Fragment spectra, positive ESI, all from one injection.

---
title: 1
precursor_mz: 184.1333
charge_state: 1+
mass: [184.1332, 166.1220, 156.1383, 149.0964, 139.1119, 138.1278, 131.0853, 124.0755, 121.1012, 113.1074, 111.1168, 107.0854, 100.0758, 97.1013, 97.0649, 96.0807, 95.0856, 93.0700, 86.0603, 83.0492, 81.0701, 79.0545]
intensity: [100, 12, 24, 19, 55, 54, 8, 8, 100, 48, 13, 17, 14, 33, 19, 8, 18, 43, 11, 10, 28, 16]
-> Composition C10H18NO2+; not identified further. RT 6.6 min.
Assigned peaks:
m/z 184.1332 C10H18NO2+ precursor
m/z 166.1220 C10H16NO+
m/z 156.1383 C9H18NO+
m/z 149.0964 C10H13O+
m/z 139.1119 C9H15O+
m/z 138.1278 C9H16N+
m/z 131.0853 C10H11+
m/z 124.0755 C7H10NO+
m/z 121.1012 C9H13+
m/z 111.1168 C8H15+
m/z 107.0854 C8H11+
m/z 100.0758 C5H10NO+
m/z 97.1013 C7H13+
m/z 97.0649 C6H9O+
m/z 96.0807 C6H10N+
m/z 95.0856 C7H11+
m/z 93.0700 C7H9+
m/z 86.0603 C4H8NO+
m/z 83.0492 C5H7O+
m/z 81.0701 C6H9+
m/z 79.0545 C6H7+

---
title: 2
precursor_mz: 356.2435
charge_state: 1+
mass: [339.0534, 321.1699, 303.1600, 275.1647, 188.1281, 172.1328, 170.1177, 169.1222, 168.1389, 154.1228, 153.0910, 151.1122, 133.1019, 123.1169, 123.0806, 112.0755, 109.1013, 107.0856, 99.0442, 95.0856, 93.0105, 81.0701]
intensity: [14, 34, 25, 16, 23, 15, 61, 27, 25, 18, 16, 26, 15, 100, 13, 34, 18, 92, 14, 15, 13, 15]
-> Composition C19H34NO5+; not identified further. RT 6.6 min.
Assigned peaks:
m/z 275.1647 C17H23O3+
m/z 188.1281 C9H18NO3+
m/z 172.1328 C9H18NO2+
m/z 170.1177 C9H16NO2+
m/z 169.1222 C10H17O2+
m/z 168.1389 C10H18NO+
m/z 154.1228 C9H16NO+
m/z 153.0910 C9H13O2+
m/z 151.1122 C10H15O+
m/z 133.1019 C10H13+
m/z 123.1169 C9H15+
m/z 123.0806 C8H11O+
m/z 109.1013 C8H13+
m/z 107.0856 C8H11+
m/z 99.0442 C5H7O2+
m/z 95.0856 C7H11+
m/z 81.0701 C6H9+

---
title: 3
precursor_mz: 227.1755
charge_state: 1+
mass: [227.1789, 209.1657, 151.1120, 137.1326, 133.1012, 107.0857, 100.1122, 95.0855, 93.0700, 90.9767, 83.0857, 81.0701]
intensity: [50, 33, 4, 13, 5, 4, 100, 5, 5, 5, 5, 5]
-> Unknown. RT 6.6 min.

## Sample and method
Source given for the study: environmental samples
Acquired on: Q Exactive
Study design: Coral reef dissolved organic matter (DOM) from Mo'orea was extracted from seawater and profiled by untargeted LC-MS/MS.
Method: Q Exactive LC-MS/MS, PPL extract
Material: seawater DOM (PPL extract)
Setting: coral reef, Mo'orea
Data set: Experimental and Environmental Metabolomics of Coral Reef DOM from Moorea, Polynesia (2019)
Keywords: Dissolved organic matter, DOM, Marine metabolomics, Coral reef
